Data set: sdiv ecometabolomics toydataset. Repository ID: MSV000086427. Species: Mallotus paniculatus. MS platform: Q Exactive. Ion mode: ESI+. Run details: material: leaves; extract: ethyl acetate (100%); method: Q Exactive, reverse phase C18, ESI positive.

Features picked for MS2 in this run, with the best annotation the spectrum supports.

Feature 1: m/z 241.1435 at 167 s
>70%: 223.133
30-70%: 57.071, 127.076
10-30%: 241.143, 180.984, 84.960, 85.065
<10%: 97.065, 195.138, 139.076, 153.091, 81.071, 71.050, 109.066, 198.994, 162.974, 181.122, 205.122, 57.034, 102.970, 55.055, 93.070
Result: Ion C13H21O4+, likely [M+H]+ of C13H20O4; structure open.
Fragment ions: 57.071 C4H9+; 71.050 C4H7O+; 81.071 C6H9+; 85.065 C5H9O+; 97.065 C6H9O+; 109.066 C7H9O+; 127.076 C7H11O2+; 139.076 C8H11O2+; 153.091 C9H13O2+; 195.138 C12H19O2+; 223.133 C13H19O3+; 241.143 precursor
Chance of each structure for C13H20O4 [M+H]+: CC(C)CC(=O)C1=C(O)C(CC(C)C)OC1=O (0.16); not listed (0.84)

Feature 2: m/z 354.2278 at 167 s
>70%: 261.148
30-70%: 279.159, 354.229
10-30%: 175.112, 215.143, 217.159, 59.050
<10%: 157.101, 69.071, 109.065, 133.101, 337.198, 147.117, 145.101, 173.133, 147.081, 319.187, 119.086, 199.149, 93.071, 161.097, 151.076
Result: Ion C19H32NO5+, likely [M+NH4]+ of C19H28O5; structure open.
Fragment ions: 59.050 C3H7O+; 69.071 C5H9+; 93.071 C7H9+; 109.065 C7H9O+; 119.086 C9H11+; 133.101 C10H13+; 145.101 C11H13+; 147.081 C10H11O+; 147.117 C11H15+; 151.076 C9H11O2+; 157.101 C12H13+; 161.097 C11H13O+; 173.133 C13H17+; 175.112 C12H15O+; 217.159 C15H21O+; 261.148 C16H21O3+; 279.159 C16H23O4+; 354.229 precursor

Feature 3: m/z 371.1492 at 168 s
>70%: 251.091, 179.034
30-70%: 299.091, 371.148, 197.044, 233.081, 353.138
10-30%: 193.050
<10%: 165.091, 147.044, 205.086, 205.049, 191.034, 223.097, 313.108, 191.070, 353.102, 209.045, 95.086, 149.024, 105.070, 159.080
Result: Composition C21H23O6+; not identified further.
Fragment ions: 147.044 C9H7O2+; 165.091 C10H13O2+; 179.034 C9H7O4+; 191.034 C10H7O4+; 193.050 C10H9O4+; 197.044 C9H9O5+; 205.049 C11H9O4+; 205.086 C12H13O3+; 233.081 C13H13O4+; 251.091 C13H15O5+; 299.091 C17H15O5+; 353.138 C21H21O5+; 371.148 precursor

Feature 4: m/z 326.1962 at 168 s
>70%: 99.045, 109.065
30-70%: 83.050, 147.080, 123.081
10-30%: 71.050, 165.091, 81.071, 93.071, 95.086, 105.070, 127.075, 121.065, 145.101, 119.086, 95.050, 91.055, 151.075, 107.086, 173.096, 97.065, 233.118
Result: Composition C17H28NO5+; not identified further.
Fragment ions: 71.050 C4H7O+; 81.071 C6H9+; 83.050 C5H7O+; 91.055 C7H7+; 93.071 C7H9+; 95.050 C6H7O+; 95.086 C7H11+; 97.065 C6H9O+; 99.045 C5H7O2+; 105.070 C8H9+; 107.086 C8H11+; 109.065 C7H9O+; 119.086 C9H11+; 121.065 C8H9O+; 123.081 C8H11O+; 127.075 C7H11O2+; 145.101 C11H13+; 147.080 C10H11O+; 151.075 C9H11O2+; 165.091 C10H13O2+; 173.096 C12H13O+; 233.118 C14H17O3+

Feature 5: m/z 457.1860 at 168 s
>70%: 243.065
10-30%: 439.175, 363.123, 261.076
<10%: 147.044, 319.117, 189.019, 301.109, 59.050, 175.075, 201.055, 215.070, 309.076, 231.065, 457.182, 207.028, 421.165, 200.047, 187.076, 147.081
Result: Ion C25H29O8+, likely [M+H]+ of C25H28O8; structure open.
Fragment ions: 59.050 C3H7O+; 147.044 C9H7O2+; 243.065 C14H11O4+; 261.076 C14H13O5+; 301.109 C17H17O5+; 319.117 C17H19O6+; 363.123 C22H19O5+; 439.175 C25H27O7+; 457.182 precursor

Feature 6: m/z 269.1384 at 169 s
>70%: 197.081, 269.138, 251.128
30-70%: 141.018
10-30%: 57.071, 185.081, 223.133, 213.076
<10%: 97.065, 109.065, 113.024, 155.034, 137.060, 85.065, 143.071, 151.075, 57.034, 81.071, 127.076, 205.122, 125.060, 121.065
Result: Composition C14H21O5+; not identified further.
Fragment ions: 57.071 C4H9+; 85.065 C5H9O+; 97.065 C6H9O+; 109.065 C7H9O+; 113.024 C5H5O3+; 137.060 C8H9O2+; 141.018 C6H5O4+; 143.071 C7H11O3+; 151.075 C9H11O2+; 155.034 C7H7O4+; 185.081 C9H13O4+; 197.081 C10H13O4+; 213.076 C10H13O5+; 223.133 C13H19O3+; 251.128 C14H19O4+; 269.138 precursor

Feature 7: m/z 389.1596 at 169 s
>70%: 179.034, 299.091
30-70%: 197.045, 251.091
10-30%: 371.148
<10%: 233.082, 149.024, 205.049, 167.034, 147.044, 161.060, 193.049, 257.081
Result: Ion C21H25O7+, likely [M+H]+ of C21H24O7; structure open.
Fragment ions: 179.034 C9H7O4+; 197.045 C9H9O5+; 251.091 C13H15O5+; 299.091 C17H15O5+; 371.148 C21H23O6+
Chance of each structure for C21H24O7 [M+H]+: COc1cc(O)c2c(c1CC(O)C(C)(C)O)OC(c1ccc(O)cc1)CC2=O (0.13); COc1c(O)cc(CC(O)C(C)(C)O)c(O)c1C(=O)C=Cc1ccc(O)cc1 (0.08); COc1cc(O)c(CC(O)C(C)(C)O)c(O)c1C(=O)C=Cc1ccc(O)cc1 (0.08); COc1cc(O)c(CC(O)C(C)(C)O)c2c1C(=O)CC(c1ccc(O)cc1)O2 (in silico) (0.06); not listed (0.65)

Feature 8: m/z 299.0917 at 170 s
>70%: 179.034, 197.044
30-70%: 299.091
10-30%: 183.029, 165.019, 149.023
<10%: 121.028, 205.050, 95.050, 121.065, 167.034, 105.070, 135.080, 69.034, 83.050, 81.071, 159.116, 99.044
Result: Best ion formula, uncertain: C17H15O5+. Possibly an in-source product of 3.
Fragment ions: 121.028 C7H5O2+; 149.023 C8H5O3+; 165.019 C8H5O4+; 179.034 C9H7O4+; 183.029 C8H7O5+; 197.044 C9H9O5+; 205.050 C11H9O4+; 299.091 precursor

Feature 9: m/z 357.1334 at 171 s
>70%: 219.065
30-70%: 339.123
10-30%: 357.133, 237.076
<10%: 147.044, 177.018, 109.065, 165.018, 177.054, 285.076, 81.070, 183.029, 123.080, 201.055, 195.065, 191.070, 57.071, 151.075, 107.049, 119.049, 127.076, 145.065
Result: Composition C20H21O6+; not identified further.
Fragment ions: 81.070 C6H9+; 109.065 C7H9O+; 147.044 C9H7O2+; 165.018 C8H5O4+; 177.018 C9H5O4+; 177.054 C10H9O3+; 219.065 C12H11O4+; 237.076 C12H13O5+; 285.076 C16H13O5+; 339.123 C20H19O5+; 357.133 precursor

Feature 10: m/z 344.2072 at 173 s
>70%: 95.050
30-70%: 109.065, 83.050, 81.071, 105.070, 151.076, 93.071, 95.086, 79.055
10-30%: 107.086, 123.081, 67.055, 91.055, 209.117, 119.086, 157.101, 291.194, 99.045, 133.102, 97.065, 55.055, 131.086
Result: Ion C17H30NO6+, likely [M+NH4]+ of C17H26O6; structure open.
Fragment ions: 55.055 C4H7+; 67.055 C5H7+; 79.055 C6H7+; 81.071 C6H9+; 83.050 C5H7O+; 91.055 C7H7+; 93.071 C7H9+; 95.050 C6H7O+; 95.086 C7H11+; 97.065 C6H9O+; 99.045 C5H7O2+; 105.070 C8H9+; 107.086 C8H11+; 109.065 C7H9O+; 119.086 C9H11+; 123.081 C8H11O+; 131.086 C10H11+; 133.102 C10H13+; 151.076 C9H11O2+; 157.101 C12H13+; 209.117 C12H17O3+

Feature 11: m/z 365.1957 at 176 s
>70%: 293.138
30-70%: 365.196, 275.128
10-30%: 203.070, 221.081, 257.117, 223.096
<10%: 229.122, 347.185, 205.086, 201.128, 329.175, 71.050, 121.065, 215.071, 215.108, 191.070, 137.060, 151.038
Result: Ion C20H29O6+, likely [M+H]+ of C20H28O6; structure open.
Fragment ions: 203.070 C12H11O3+; 221.081 C12H13O4+; 223.096 C12H15O4+; 229.122 C15H17O2+; 275.128 C16H19O4+; 293.138 C16H21O5+; 347.185 C20H27O5+; 365.196 precursor

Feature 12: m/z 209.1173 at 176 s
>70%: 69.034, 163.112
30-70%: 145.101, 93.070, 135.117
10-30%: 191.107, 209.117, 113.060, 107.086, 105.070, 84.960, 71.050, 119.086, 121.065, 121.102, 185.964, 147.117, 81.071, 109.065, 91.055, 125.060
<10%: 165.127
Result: Composition C12H17O3+; not identified further. Co-elutes with 10, which gives this ion as a fragment: possibly formed in the source.
Fragment ions: 69.034 C4H5O+; 71.050 C4H7O+; 81.071 C6H9+; 91.055 C7H7+; 93.070 C7H9+; 105.070 C8H9+; 107.086 C8H11+; 109.065 C7H9O+; 113.060 C6H9O2+; 119.086 C9H11+; 121.065 C8H9O+; 121.102 C9H13+; 125.060 C7H9O2+; 135.117 C10H15+; 145.101 C11H13+; 147.117 C11H15+; 163.112 C11H15O+; 165.127 C11H17O+; 191.107 C12H15O2+; 209.117 precursor

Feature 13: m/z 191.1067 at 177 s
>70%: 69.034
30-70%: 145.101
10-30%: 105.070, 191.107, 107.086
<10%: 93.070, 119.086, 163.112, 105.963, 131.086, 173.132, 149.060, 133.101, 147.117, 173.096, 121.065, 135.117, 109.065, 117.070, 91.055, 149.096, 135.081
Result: Composition C12H15O2+; not identified further. May be an in-source fragment of 12.
Fragment ions: 69.034 C4H5O+; 91.055 C7H7+; 93.070 C7H9+; 105.070 C8H9+; 107.086 C8H11+; 109.065 C7H9O+; 117.070 C9H9+; 119.086 C9H11+; 121.065 C8H9O+; 131.086 C10H11+; 133.101 C10H13+; 135.081 C9H11O+; 135.117 C10H15+; 145.101 C11H13+; 147.117 C11H15+; 149.060 C9H9O2+; 149.096 C10H13O+; 163.112 C11H15O+; 173.096 C12H13O+; 191.107 precursor

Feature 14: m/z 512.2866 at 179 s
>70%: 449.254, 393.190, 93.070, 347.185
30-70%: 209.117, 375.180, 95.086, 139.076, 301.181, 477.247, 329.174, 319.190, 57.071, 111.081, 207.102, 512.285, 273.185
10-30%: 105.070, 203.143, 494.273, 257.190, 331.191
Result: Composition C26H42NO9+; not identified further.
Fragment ions: 57.071 C4H9+; 93.070 C7H9+; 95.086 C7H11+; 105.070 C8H9+; 111.081 C7H11O+; 139.076 C8H11O2+; 203.143 C14H19O+; 207.102 C12H15O3+; 209.117 C12H17O3+; 257.190 C18H25O+; 273.185 C18H25O2+; 301.181 C19H25O3+; 319.190 C19H27O4+; 331.191 C20H27O4+; 347.185 C20H27O5+; 393.190 C21H29O7+; 449.254 C25H37O7+; 477.247 C26H37O8+; 494.273 C26H40NO8+; 512.285 precursor

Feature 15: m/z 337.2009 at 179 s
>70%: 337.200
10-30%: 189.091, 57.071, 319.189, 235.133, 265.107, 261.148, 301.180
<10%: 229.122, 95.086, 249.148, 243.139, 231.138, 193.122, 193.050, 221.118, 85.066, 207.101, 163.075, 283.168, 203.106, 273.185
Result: Composition C19H29O5+; not identified further.
Fragment ions: 57.071 C4H9+; 85.066 C5H9O+; 95.086 C7H11+; 163.075 C10H11O2+; 189.091 C12H13O2+; 193.050 C10H9O4+; 193.122 C12H17O2+; 203.106 C13H15O2+; 207.101 C12H15O3+; 221.118 C13H17O3+; 231.138 C15H19O2+; 235.133 C14H19O3+; 243.139 C16H19O2+; 249.148 C15H21O3+; 261.148 C16H21O3+; 265.107 C14H17O5+; 273.185 C18H25O2+; 283.168 C19H23O2+; 301.180 C19H25O3+; 319.189 C19H27O4+; 337.200 precursor

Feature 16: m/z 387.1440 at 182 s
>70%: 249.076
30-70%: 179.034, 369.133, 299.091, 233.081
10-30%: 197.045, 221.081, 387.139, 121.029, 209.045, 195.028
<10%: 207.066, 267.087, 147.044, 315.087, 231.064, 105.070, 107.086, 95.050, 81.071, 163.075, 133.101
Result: Composition C21H23O7+; not identified further.
Fragment ions: 121.029 C7H5O2+; 147.044 C9H7O2+; 179.034 C9H7O4+; 195.028 C9H7O5+; 197.045 C9H9O5+; 207.066 C11H11O4+; 209.045 C10H9O5+; 221.081 C12H13O4+; 231.064 C13H11O4+; 233.081 C13H13O4+; 249.076 C13H13O5+; 267.087 C13H15O6+; 299.091 C17H15O5+; 315.087 C17H15O6+; 369.133 C21H21O6+

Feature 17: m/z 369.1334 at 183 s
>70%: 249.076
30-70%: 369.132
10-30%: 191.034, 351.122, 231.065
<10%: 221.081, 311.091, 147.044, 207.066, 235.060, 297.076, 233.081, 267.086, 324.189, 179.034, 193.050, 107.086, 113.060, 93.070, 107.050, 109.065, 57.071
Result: Composition C21H21O6+; not identified further. Possibly an in-source product of 16.
Fragment ions: 147.044 C9H7O2+; 191.034 C10H7O4+; 207.066 C11H11O4+; 221.081 C12H13O4+; 231.065 C13H11O4+; 249.076 C13H13O5+; 311.091 C18H15O5+; 351.122 C21H19O5+; 369.132 precursor

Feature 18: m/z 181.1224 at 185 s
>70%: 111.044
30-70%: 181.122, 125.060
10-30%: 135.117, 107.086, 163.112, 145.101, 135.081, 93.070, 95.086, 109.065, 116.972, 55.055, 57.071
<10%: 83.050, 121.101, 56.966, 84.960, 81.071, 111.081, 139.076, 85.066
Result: Composition C11H17O2+; not identified further.
Fragment ions: 55.055 C4H7+; 57.071 C4H9+; 81.071 C6H9+; 83.050 C5H7O+; 85.066 C5H9O+; 93.070 C7H9+; 95.086 C7H11+; 107.086 C8H11+; 109.065 C7H9O+; 111.044 C6H7O2+; 111.081 C7H11O+; 121.101 C9H13+; 125.060 C7H9O2+; 135.081 C9H11O+; 135.117 C10H15+; 139.076 C8H11O2+; 145.101 C11H13+; 163.112 C11H15O+; 181.122 precursor

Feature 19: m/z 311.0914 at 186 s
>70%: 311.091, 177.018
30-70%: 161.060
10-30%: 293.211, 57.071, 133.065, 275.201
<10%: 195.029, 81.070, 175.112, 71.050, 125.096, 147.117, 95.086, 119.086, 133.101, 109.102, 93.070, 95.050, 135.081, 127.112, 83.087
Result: Ion C18H15O5+, likely [M+H]+ of C18H14O5; structure open.
Fragment ions: 71.050 C4H7O+; 81.070 C6H9+; 93.070 C7H9+; 95.050 C6H7O+; 133.065 C9H9O+; 161.060 C10H9O2+; 177.018 C9H5O4+; 195.029 C9H7O5+; 311.091 precursor
Chance of each structure for C18H14O5 [M+H]+: COc1ccc(C2CC(=O)c3c(cc4occc4c3O)O2)cc1 (in silico) (0.13); COc1ccc(C2CC(=O)c3c(O)cc4occc4c3O2)cc1 (in silico) (0.04); not listed (0.83)

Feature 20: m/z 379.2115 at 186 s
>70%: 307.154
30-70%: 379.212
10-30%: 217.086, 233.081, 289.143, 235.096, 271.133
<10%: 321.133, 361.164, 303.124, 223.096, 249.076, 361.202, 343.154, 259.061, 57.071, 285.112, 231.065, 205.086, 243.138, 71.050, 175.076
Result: Ion C21H31O6+, likely [M+H]+ of C21H30O6; structure open.
Fragment ions: 57.071 C4H9+; 205.086 C12H13O3+; 217.086 C13H13O3+; 223.096 C12H15O4+; 233.081 C13H13O4+; 235.096 C13H15O4+; 249.076 C13H13O5+; 289.143 C17H21O4+; 307.154 C17H23O5+; 321.133 C17H21O6+; 361.202 C21H29O5+; 379.212 precursor

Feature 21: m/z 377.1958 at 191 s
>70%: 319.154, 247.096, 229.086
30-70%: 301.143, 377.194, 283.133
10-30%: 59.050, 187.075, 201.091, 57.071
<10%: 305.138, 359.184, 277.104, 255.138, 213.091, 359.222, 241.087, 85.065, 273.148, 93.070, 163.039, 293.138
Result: Composition C21H29O6+; not identified further.
Fragment ions: 57.071 C4H9+; 59.050 C3H7O+; 85.065 C5H9O+; 93.070 C7H9+; 163.039 C9H7O3+; 187.075 C12H11O2+; 201.091 C13H13O2+; 213.091 C14H13O2+; 229.086 C14H13O3+; 247.096 C14H15O4+; 255.138 C17H19O2+; 273.148 C17H21O3+; 283.133 C18H19O3+; 301.143 C18H21O4+; 305.138 C17H21O5+; 319.154 C18H23O5+; 359.184 C21H27O5+; 377.194 precursor

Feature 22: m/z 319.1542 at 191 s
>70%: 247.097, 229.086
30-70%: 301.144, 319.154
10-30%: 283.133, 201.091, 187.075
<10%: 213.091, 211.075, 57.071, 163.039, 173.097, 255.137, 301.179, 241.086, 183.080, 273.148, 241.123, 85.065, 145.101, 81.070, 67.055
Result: Composition C18H23O5+; not identified further. Co-elutes with 21, which gives this ion as a fragment: possibly formed in the source.
Fragment ions: 57.071 C4H9+; 163.039 C9H7O3+; 173.097 C12H13O+; 187.075 C12H11O2+; 201.091 C13H13O2+; 213.091 C14H13O2+; 229.086 C14H13O3+; 247.097 C14H15O4+; 255.137 C17H19O2+; 283.133 C18H19O3+; 301.144 C18H21O4+; 319.154 precursor

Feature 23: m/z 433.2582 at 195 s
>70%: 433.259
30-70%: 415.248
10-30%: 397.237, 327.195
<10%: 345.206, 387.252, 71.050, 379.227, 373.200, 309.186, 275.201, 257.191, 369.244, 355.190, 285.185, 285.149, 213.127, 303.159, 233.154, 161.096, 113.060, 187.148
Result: Composition C25H37O6+; not identified further.
Fragment ions: 71.050 C4H7O+; 113.060 C6H9O2+; 161.096 C11H13O+; 187.148 C14H19+; 213.127 C15H17O+; 233.154 C15H21O2+; 257.191 C18H25O+; 275.201 C18H27O2+; 285.149 C18H21O3+; 285.185 C19H25O2+; 303.159 C18H23O4+; 327.195 C21H27O3+; 345.206 C21H29O4+; 355.190 C22H27O4+; 369.244 C24H33O3+; 373.200 C22H29O5+; 379.227 C25H31O3+; 387.252 C24H35O4+; 397.237 C25H33O4+; 415.248 C25H35O5+; 433.259 precursor

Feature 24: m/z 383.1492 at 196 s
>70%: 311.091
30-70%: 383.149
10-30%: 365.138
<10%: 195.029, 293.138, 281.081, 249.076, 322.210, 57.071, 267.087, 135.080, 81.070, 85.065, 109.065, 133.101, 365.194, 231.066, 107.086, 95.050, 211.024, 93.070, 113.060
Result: Best ion formula, uncertain: C22H23O6+.
Fragment ions: 57.071 C4H9+; 135.080 C9H11O+; 195.029 C9H7O5+; 249.076 C13H13O5+; 267.087 C13H15O6+; 281.081 C17H13O4+; 311.091 C18H15O5+; 365.138 C22H21O5+; 383.149 precursor

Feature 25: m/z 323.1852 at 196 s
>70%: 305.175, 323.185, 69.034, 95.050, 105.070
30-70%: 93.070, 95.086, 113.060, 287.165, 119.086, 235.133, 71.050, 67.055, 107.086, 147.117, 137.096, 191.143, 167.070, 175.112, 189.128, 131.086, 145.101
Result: Ion C18H27O5+, likely [M+H]+ of C18H26O5; structure open.
Fragment ions: 67.055 C5H7+; 69.034 C4H5O+; 71.050 C4H7O+; 93.070 C7H9+; 95.050 C6H7O+; 95.086 C7H11+; 105.070 C8H9+; 107.086 C8H11+; 113.060 C6H9O2+; 119.086 C9H11+; 131.086 C10H11+; 137.096 C9H13O+; 145.101 C11H13+; 147.117 C11H15+; 167.070 C9H11O3+; 175.112 C12H15O+; 189.128 C13H17O+; 191.143 C13H19O+; 235.133 C14H19O3+; 287.165 C18H23O3+; 305.175 C18H25O4+; 323.185 precursor
Chance of each structure for C18H26O5 [M+H]+: CC=CCC1C(=O)OC2OC3(C)CCC4C(C)CCC1C24OO3 (0.07); C=C1COC2OC3OC4(C)CCC5C(C)CCC(C12C)C35OO4 (0.04); C=CCC1(C)C(=O)OC2OC3(C)CCC4C(C)CCC1C24OO3 (0.03); not listed (0.86)
